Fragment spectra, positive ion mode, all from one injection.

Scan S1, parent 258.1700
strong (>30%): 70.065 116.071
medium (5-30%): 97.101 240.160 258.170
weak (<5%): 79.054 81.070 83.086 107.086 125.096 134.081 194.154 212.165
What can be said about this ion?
Level 3: related to the [M+H]+ ion of 3-hydroxyundecanoyl proline, CCCCCCCCC(O)CC(=O)N1CCCC1C(=O)O, with -C3H6 (-42.0470 Da). Likely C13H23NO4, observed as [M+H]+. Reads as C3H6 fewer (shorter chain). Elutes at 8.5 min.

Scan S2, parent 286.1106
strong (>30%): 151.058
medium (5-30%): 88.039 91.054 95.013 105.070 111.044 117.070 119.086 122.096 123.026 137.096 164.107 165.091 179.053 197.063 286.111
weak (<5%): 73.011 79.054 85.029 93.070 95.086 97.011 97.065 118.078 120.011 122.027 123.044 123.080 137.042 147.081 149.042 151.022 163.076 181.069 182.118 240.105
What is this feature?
Ion formula probably C13H20NO4S+. Estimated probability 0.80. Elutes at 8.7 min.

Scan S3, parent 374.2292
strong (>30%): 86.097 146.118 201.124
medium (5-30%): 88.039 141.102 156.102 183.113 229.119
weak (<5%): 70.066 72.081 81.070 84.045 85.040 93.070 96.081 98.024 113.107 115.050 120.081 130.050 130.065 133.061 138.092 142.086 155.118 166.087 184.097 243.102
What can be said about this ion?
C17H32N3O6+; most likely C17H31N3O6 as [M+H]+. No structure assigned. Likely class: Polypeptides. Estimated probability 0.99. Elutes at 8.5 min.

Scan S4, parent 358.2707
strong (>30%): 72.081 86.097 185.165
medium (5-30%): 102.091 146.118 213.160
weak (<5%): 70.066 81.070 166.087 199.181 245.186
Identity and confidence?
C18H36N3O4+; most likely C18H35N3O4 as [M+H]+. No structure assigned. Likely class: Polypeptides. Estimated probability 0.99. Elutes at 8.6 min.

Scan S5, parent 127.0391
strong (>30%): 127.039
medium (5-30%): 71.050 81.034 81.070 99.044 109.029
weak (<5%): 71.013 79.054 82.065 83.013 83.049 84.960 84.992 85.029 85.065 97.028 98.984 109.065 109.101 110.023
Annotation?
The ion is C6H7O3+. May be an in-source fragment. Estimated probability 1.00. Elutes at 8.7 min.

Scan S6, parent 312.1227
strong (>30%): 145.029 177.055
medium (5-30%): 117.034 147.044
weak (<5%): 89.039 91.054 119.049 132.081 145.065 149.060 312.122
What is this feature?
The ion is C18H18NO4+. Estimated probability 1.00. Elutes at 8.4 min.

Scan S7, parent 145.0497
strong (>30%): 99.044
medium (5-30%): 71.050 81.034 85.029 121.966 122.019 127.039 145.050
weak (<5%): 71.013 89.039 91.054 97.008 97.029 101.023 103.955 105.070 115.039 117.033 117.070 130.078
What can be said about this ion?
The ion is C6H9O4+. Estimated probability 1.00. Elutes at 8.4 min.

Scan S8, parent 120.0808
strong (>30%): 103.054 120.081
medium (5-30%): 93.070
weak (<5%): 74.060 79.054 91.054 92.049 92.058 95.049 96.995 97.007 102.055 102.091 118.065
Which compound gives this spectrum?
The ion is C8H10N+. May be an in-source fragment. Estimated probability 1.00. Elutes at 8.4 min.

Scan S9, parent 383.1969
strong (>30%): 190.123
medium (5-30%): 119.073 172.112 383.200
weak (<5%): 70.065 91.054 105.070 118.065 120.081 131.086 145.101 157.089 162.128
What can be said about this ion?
C22H27N2O4+; most likely C22H26N2O4 as [M+H]+. No structure assigned. Likely class: Carboxylic acids and derivatives. Estimated probability 0.74. Elutes at 8.6 min.

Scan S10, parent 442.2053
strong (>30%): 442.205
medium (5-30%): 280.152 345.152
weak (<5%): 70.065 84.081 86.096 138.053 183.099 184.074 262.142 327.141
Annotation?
C19H33NNaO9+; most likely C19H33NO9 as [M+Na]+. No structure assigned. Likely class: Fatty Acyls. Estimated probability 0.99. Elutes at 8.6 min.

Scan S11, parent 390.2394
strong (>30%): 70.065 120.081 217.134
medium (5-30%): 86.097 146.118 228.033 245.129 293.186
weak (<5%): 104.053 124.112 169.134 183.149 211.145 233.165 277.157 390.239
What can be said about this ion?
C21H32N3O4+; most likely C21H31N3O4 as [M+H]+. No structure assigned. Likely class: Carboxylic acids and derivatives. Estimated probability 0.99. Elutes at 8.6 min.
Candidates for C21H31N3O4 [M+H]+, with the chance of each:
- COC(=O)C(CC(C)C)NC(=O)C(Cc1ccccc1)NC(=O)C1CCCN1 (in silico), p=0.11
- CCC(C)C(NC(=O)C(Cc1ccccc1)NC(=O)C1CCCN1)C(=O)OC (in silico), p=0.06
- none of these, p=0.83

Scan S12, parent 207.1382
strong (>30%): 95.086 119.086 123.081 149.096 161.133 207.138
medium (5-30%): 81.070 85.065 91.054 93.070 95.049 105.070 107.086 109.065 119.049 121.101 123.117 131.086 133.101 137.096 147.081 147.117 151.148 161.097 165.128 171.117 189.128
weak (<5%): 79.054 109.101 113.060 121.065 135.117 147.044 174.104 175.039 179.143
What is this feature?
The ion is C13H19O2+. Estimated probability 1.00. Elutes at 8.7 min.
Candidates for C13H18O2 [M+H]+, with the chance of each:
- 4-Oxo-b-ionone, CC(=O)C=CC1=C(C)C(=O)CCC1(C)C, p=0.08
- 3,5,5-trimethyl-4-[(E)-3-oxobut-1-enyl]cyclohex-2-en-1-one, CC(=O)C=CC1C(C)=CC(=O)CC1(C)C, p=0.05
- none of these, p=0.87

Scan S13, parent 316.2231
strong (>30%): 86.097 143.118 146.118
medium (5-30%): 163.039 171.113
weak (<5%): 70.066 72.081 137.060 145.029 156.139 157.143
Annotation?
C15H30N3O4+; most likely C15H29N3O4 as [M+H]+. No structure assigned. Estimated probability 0.98. Elutes at 8.4 min.

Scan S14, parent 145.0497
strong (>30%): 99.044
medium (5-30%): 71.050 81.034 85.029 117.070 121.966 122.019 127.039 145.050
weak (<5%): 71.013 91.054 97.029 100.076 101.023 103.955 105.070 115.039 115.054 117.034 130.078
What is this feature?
The ion is C6H9O4+. Estimated probability 1.00. Elutes at 8.6 min.

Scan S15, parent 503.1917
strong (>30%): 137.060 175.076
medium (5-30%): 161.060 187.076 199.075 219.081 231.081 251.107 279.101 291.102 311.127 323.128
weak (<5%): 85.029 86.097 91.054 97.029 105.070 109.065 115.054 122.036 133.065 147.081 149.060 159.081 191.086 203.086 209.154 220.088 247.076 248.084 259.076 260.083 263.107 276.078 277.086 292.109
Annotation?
C26H32O11, seen as [M+H-H2O]+. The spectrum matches Dehydrodiconiferyl alcohol 4-O-beta-D-glucopyranoside, COc1cc(C2Oc3c(OC)cc(C=CCO)cc3C2CO)ccc1OC1OC(CO)C(O)C(O)C1O (MSI level 2). A positional isomer or stereoisomer could give the same spectrum. Elutes at 8.5 min.

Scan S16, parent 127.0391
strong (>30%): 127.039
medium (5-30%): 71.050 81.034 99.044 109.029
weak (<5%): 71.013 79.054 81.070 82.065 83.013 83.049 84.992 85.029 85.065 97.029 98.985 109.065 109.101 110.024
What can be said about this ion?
The ion is C6H7O3+. Estimated probability 1.00. Elutes at 8.5 min.

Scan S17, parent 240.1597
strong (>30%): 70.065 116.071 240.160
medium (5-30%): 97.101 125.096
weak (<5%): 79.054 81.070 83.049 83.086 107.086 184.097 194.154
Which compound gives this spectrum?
Level 3: related to the [M+H-H2O]+ ion of 3-hydroxylauroyl proline, CCCCCCCCCC(O)CC(=O)N1CCCC1C(=O)O, with -C4H8 (-56.0626 Da). That gives C13H22NO3+. The link is tentative. Elutes at 8.4 min.

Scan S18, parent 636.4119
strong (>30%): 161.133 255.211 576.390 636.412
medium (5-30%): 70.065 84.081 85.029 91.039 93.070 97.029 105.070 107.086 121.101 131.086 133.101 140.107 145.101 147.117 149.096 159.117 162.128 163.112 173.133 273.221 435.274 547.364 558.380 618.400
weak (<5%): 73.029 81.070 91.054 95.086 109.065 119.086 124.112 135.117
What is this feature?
C35H58NO9+; most likely C35H57NO9 as [M+H]+. No structure assigned. Likely class: Steroids and steroid derivatives. Estimated probability 0.94. Elutes at 8.4 min.
Candidates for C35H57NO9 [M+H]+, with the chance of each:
- CC(=O)OC1CC(C)CNC12OC1CC3C4CCC5CC(OC6OC(CO)C(O)C(O)C6O)CCC5(C)C4CCC3(C)C1C2C (in silico), p=0.18
- none of these, p=0.82

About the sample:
Organism: Solanum lycopersicum
Mass spectrometer: Q Exactive
Study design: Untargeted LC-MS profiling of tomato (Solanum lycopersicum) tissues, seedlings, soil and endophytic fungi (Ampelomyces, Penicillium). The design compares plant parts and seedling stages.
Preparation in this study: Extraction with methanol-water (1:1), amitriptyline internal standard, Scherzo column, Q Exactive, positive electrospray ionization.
Extract: methanol-water (1:1)
Method: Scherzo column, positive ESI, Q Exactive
Material: Mesocarp
Title: Tomato Endophyte Positive Mode
Tags: Tomato, Endophyte
Accession: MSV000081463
